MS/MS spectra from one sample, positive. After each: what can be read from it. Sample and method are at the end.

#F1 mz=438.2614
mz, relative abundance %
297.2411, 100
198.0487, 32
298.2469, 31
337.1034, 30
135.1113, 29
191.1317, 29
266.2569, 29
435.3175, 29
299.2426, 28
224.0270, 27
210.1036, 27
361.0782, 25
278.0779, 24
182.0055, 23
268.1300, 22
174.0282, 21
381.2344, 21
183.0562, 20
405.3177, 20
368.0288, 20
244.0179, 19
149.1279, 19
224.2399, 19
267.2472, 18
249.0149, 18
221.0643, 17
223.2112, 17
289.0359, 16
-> Fragments are those of a lysophosphatidylethanolamine. Mass fits LPE 15:1, C20H40NO7P, as [M+H]+. Eluted at 5.4 min.
Annotated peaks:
- 268.1300: C10H23NO5P+
- 297.2411: C18H33O3+

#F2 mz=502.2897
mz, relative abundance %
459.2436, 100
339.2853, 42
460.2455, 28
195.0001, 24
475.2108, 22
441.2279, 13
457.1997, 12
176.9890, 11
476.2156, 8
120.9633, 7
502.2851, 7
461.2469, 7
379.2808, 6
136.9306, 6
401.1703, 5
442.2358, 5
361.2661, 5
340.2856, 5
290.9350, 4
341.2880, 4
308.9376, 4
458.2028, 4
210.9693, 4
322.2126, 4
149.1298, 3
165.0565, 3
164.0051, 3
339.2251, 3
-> C23H46NO7P, [M+Na]+: LPE 18:1 or an isomer (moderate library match). Belongs to lysophosphatidylethanolamine. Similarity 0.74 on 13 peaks. Eluted at 6.1 min.
Annotated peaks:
- 339.2853: C19H40NaO3+
- 379.2808: C21H40NaO4+
- 459.2436: C21H41NaO7P+ loss of C2H5N
- 502.2851: precursor

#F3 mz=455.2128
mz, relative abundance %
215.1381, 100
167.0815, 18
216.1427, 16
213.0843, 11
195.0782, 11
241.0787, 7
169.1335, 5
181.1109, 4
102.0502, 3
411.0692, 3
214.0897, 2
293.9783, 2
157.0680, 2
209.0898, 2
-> Composition C20H31N4O8+; not identified further. Likely class: Polypeptides. Estimated probability 0.99. Eluted at 2.2 min.
Annotated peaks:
- 167.0815: C8H11N2O2+
- 169.1335: C9H17N2O+
- 215.1381: C10H19N2O3+

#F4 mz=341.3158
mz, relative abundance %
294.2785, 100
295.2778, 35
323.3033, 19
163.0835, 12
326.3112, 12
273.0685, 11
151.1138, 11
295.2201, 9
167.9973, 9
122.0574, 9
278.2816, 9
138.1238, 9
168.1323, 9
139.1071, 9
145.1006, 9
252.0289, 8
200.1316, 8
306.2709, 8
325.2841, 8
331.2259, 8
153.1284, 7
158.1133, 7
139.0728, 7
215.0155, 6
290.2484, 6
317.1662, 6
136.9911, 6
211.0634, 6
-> Composition C20H41N2O2+; not identified further. Estimated probability 0.99. Eluted at 5.5 min.
Annotated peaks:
- 145.1006: C11H13+
- 153.1284: C10H17O+
- 278.2816: C19H36N+ loss of CH5NO2
- 294.2785: C19H36NO+ loss of CH5NO
- 323.3033: C20H39N2O+ loss of H2O
- 325.2841: C19H37N2O2+ loss of CH4

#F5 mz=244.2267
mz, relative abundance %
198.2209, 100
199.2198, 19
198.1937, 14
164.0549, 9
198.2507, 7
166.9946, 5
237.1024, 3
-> Composition C14H30NO2+; not identified further. Likely class: Carboxylic acids and derivatives. Estimated probability 0.98. Eluted at 4.9 min.
Annotated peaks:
- 198.2209: C13H28N+ loss of CH2O2

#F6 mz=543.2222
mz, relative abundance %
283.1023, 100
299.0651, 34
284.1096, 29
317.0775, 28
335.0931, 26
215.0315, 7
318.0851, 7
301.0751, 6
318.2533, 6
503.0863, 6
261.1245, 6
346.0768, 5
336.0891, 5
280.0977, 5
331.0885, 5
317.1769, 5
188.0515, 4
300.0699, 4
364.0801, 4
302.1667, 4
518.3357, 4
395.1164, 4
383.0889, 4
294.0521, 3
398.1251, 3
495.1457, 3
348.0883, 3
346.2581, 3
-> Composition C28H32N4NaO6+; not identified further. Likely class: Carboxylic acids and derivatives. Estimated probability 0.98. Eluted at 1.5 min.
Annotated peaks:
- 188.0515: C5H11NNaO5+
- 280.0977: C17H14NO3+
- 284.1096: C11H19NNaO6+
- 331.0885: C14H16N2NaO6+
- 346.0768: C17H13N3NaO4+

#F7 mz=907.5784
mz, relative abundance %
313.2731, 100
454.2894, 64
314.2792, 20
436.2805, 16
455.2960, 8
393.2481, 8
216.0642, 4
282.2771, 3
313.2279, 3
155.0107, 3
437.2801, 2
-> Composition C42H89N2O14P2+; not identified further. Likely class: Glycerophospholipids. Estimated probability 1.00. Eluted at 6.0 min.
Annotated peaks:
- 313.2731: C19H37O3+

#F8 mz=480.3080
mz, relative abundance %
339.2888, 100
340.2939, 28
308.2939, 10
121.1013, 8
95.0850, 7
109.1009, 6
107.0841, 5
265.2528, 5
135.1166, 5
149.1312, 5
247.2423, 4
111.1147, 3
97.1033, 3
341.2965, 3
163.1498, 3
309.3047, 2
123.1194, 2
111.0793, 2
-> Lipid: LPE 18:1 (C23H46NO7P, [M+H]+). Eluted at 6.0 min.
Annotated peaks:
- 95.0850: C7H11+
- 107.0841: C8H11+
- 109.1009: C8H13+
- 121.1013: C9H13+
- 135.1166: C10H15+
- 149.1312: C11H17+
- 247.2423: C18H31+
- 265.2528: C18H33O+
- 308.2939: C20H38NO+
- 339.2888: C21H39O3+

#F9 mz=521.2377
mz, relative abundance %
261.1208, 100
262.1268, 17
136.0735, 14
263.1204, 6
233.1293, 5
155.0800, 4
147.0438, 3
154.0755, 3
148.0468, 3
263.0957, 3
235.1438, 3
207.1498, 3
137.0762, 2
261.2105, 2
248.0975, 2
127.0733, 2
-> Composition C28H33N4O6+; not identified further. Likely class: Carboxylic acids and derivatives. Estimated probability 1.00. Eluted at 1.5 min.
Annotated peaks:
- 155.0800: C7H11N2O2+
- 233.1293: C13H17N2O2+

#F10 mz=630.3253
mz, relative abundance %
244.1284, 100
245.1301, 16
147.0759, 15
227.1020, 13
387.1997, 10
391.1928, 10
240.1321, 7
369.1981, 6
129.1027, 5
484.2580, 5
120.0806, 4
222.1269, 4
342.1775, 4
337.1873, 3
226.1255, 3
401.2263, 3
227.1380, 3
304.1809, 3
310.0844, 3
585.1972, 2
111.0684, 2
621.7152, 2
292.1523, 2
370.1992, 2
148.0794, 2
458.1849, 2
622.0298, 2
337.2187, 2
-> Likely formula C30H43N7O8 ([M+H]+, ion C30H44N7O8+). Likely class: Polypeptides. Estimated probability 0.95. Eluted at 2.7 min.
Structure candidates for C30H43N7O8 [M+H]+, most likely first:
- NCCCCC(NC(=O)C1CCC(=O)N1)C(=O)NC(Cc1ccccc1)C(=O)N1CCCC1C(=O)NC(CCC(N)=O)C(=O)O (in silico) 0.23
- not listed 0.77
Annotated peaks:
- 120.0806: C8H10N+
- 129.1027: C6H13N2O+
- 147.0759: C5H11N2O3+
- 222.1269: C16H16N+

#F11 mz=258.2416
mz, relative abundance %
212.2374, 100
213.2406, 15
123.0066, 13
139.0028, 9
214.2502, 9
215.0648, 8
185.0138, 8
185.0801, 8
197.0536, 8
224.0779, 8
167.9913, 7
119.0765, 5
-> Composition C15H32NO2+; not identified further. Likely class: Carboxylic acids and derivatives. Estimated probability 0.94. Eluted at 5.2 min.
Structure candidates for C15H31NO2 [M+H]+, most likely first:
- 2-(propylamino)dodecanoic acid, CCCCCCCCCCC(NCCC)C(=O)O 0.07
- 2-(undecylamino)butanoic acid, CCCCCCCCCCCNC(CC)C(=O)O 0.05
- 2-(decylamino)pentanoic acid, CCCCCCCCCCNC(CCC)C(=O)O 0.05
- not listed 0.83
Annotated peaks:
- 212.2374: C14H30N+ loss of CH2O2

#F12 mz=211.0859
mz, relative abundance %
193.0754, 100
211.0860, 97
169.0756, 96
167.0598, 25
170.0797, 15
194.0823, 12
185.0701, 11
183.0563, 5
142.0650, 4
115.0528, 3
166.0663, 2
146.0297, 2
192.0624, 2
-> C13H10N2O, seen as [M+H]+. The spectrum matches 1-acetyl beta carboline, c1cc2c([nH]c3ccccc32)c(C(C)=O)n1 (MSI level 2). Belongs to Alkaloids and derivatives > Harmala alkaloids. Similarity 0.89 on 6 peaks. Eluted at 4.5 min.
Annotated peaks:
- 167.0598: C11H7N2+ loss of C2H4O
- 169.0756: C11H9N2+ loss of C2H2O
- 185.0701: C11H9N2O+ loss of C2H2
- 193.0754: C13H9N2+ loss of H2O
- 211.0860: precursor

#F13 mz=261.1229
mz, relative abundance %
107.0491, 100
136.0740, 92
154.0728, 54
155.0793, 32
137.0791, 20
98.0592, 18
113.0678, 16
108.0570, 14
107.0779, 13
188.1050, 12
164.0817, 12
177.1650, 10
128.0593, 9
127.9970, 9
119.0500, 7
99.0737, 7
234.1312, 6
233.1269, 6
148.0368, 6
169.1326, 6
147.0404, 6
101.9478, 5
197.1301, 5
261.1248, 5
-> Tentative: cyclo(tyrosyl-prolyl) (C14H16N2O3, [M+H]+), O=C1NC(Cc2ccc(O)cc2)C(=O)N2CCCC12, or a close isomer. Compound class: Carboxylic acids and derivatives. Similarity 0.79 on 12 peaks. Eluted at 1.4 min.
Annotated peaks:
- 98.0592: C5H8NO+
- 107.0491: C7H7O+
- 119.0500: C8H7O+
- 136.0740: C8H10NO+
- 188.1050: C12H14NO+ loss of C2H3NO2
- 233.1269: C13H17N2O2+ loss of CO
- 261.1248: precursor

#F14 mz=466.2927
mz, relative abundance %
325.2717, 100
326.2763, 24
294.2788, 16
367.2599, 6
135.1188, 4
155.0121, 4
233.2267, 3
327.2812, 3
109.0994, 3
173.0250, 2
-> Lipid: LPE 17:1 (C22H44NO7P, [M+H]+). The chain is known only by its carbons and double bonds. Eluted at 5.9 min.
Annotated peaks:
- 294.2788: C19H36NO+
- 325.2717: C20H37O3+
- 367.2599: C18H40O5P+ loss of C4H5NO2

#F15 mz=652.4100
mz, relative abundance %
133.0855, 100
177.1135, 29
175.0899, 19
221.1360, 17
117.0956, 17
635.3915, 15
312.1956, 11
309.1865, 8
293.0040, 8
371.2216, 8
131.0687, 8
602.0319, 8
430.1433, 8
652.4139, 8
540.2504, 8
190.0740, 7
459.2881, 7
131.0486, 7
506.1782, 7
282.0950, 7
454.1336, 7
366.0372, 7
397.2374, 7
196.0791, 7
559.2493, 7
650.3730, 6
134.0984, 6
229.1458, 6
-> Composition C28H62NO15+; not identified further. Likely class: Organooxygen compounds. Estimated probability 0.95. Eluted at 3.3 min.
Annotated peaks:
- 131.0486: C9H7O+
- 131.0687: C6H11O3+
- 133.0855: C6H13O3+
- 221.1360: C10H21O5+
- 282.0950: C13H16NO6+
- 309.1865: C21H25O2+
- 312.1956: C20H26NO2+
- 652.4139: precursor

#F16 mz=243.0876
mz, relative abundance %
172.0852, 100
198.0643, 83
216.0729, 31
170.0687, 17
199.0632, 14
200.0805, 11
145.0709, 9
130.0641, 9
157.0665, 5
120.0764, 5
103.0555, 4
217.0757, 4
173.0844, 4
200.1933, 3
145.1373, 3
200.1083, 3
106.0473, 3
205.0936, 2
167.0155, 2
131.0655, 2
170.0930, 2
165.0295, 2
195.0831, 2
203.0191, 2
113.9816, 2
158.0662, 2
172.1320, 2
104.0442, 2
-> Best structure, with high confidence: lumichrome, Cc1cc2nc3[nH]c(=O)[nH]c(=O)c3nc2cc1C (C12H10N4O2, [M+H]+). Likely class: Pteridines and derivatives. Estimated probability 0.91. Eluted at 3.4 min.
Structure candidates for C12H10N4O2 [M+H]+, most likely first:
- lumichrome, Cc1cc2nc3[nH]c(=O)[nH]c(=O)c3nc2cc1C 0.91
- not listed 0.09
Annotated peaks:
- 130.0641: C9H8N+
- 172.0852: C10H10N3+ loss of C2HNO2
- 198.0643: C11H8N3O+ loss of CH3NO
- 200.0805: C11H10N3O+ loss of HNCO

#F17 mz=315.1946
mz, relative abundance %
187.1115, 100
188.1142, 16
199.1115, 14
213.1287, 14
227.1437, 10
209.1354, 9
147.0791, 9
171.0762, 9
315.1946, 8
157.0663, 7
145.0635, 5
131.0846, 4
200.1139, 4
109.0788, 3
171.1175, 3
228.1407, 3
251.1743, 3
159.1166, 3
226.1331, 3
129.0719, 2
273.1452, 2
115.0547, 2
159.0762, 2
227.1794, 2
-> Level 2: 1,4a-dimethyl-9-oxo-7-propan-2-yl-3,4,10,10a-tetrahydro-2H-phenanthrene-1-carboxylic acid | C20H26O3 | [M+H]+ | CC(C)c1ccc2c(c1)C(=O)CC1C(C)(C(=O)O)CCCC21C A positional isomer or stereoisomer could give the same spectrum. Belongs to Prenol lipids. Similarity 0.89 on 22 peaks. Eluted at 5.8 min.
Annotated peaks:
- 131.0846: C10H11+
- 145.0635: C10H9O+
- 147.0791: C10H11O+
- 159.1166: C12H15+
- 171.1175: C13H15+
- 187.1115: C13H15O+
- 199.1115: C14H15O+
- 213.1287: C15H17O+
- 227.1437: C16H19O+ loss of C4H8O2
- 227.1794: C17H23+ loss of C3H4O3
- 315.1946: precursor

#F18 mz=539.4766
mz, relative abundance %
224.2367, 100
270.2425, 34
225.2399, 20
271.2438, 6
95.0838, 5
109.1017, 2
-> Composition C32H63N2O4+; not identified further. Estimated probability 1.00. Eluted at 5.2 min.
Structure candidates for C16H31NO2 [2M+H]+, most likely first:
- 2-aminohexadec-9-enoic acid, CCCCCCC=CCCCCCCC(N)C(=O)O 0.19
- 6-decylpiperidine-2-carboxylic acid, CCCCCCCCCCC1CCCC(C(=O)O)N1 0.10
- 1-aminocyclopentadecane-1-carboxylic acid, NC1(C(=O)O)CCCCCCCCCCCCCC1 0.06
- CCCCCCCCCCCC1CCC(C(=O)O)N1 (in silico) 0.03
- not listed 0.62
Annotated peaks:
- 224.2367: C15H30N+
- 270.2425: C16H32NO2+

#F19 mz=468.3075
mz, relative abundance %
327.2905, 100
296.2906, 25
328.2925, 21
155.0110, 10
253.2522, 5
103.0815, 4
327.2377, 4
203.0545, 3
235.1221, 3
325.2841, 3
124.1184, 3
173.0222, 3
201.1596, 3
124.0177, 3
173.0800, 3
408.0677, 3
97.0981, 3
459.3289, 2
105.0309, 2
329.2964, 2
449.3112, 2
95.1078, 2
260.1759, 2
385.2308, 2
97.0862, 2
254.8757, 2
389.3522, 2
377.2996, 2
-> LPE 17:0, C22H46NO7P, [M+H]+; lysophosphatidylethanolamine by its class-specific fragments. Eluted at 6.3 min.
Annotated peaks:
- 155.0110: C3H8O5P+
- 253.2522: C17H33O+
- 327.2905: C20H39O3+

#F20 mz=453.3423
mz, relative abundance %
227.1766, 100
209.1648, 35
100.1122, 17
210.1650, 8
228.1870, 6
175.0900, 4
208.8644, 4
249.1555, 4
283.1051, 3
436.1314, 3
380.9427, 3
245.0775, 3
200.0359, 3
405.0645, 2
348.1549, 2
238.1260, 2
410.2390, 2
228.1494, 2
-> Composition C24H45N4O4+; not identified further. Estimated probability 0.91. Eluted at 1.3 min.
Annotated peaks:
- 100.1122: C6H14N+
- 209.1648: C12H21N2O+
- 227.1766: C12H23N2O2+

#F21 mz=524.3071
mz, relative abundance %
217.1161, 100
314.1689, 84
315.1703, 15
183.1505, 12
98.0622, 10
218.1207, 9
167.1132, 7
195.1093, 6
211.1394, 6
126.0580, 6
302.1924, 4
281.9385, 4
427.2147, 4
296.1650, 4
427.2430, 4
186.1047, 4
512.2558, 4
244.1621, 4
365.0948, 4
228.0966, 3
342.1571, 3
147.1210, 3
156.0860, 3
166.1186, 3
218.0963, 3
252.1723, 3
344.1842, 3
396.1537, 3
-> Likely formula C25H41N5O7 ([M+H]+, ion C25H42N5O7+). Likely class: Polypeptides. Estimated probability 0.94. Eluted at 2.5 min.
Structure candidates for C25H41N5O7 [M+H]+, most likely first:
- CCC(C)C(NC(=O)C1CCCN1)C(=O)N1CCCC1C(=O)N1CCCC1C(=O)NC(C(=O)O)C(C)O (in silico) 0.16
- CC(C)CC(NC(=O)C1CCCN1)C(=O)N1CCCC1C(=O)N1CCCC1C(=O)NC(C(=O)O)C(C)O (in silico) 0.08
- not listed 0.76
Annotated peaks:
- 167.1132: C4H15N4O3+
- 195.1093: C5H15N4O4+
- 211.1394: C6H19N4O4+

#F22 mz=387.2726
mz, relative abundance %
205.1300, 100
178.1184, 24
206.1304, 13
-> Composition C20H36N4NaO2+; not identified further. Estimated probability 0.98. Eluted at 3.5 min.
Annotated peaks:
- 205.1300: C10H18N2NaO+

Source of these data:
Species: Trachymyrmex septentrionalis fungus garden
Acquired on: maXis
This injection: extract: DCM:MeOH 2:1; material: fungus garden; method: C18 UHPLC, maXis Q-TOF ESI
Dataset: 20180213 NSF FGA metadata MassIVE
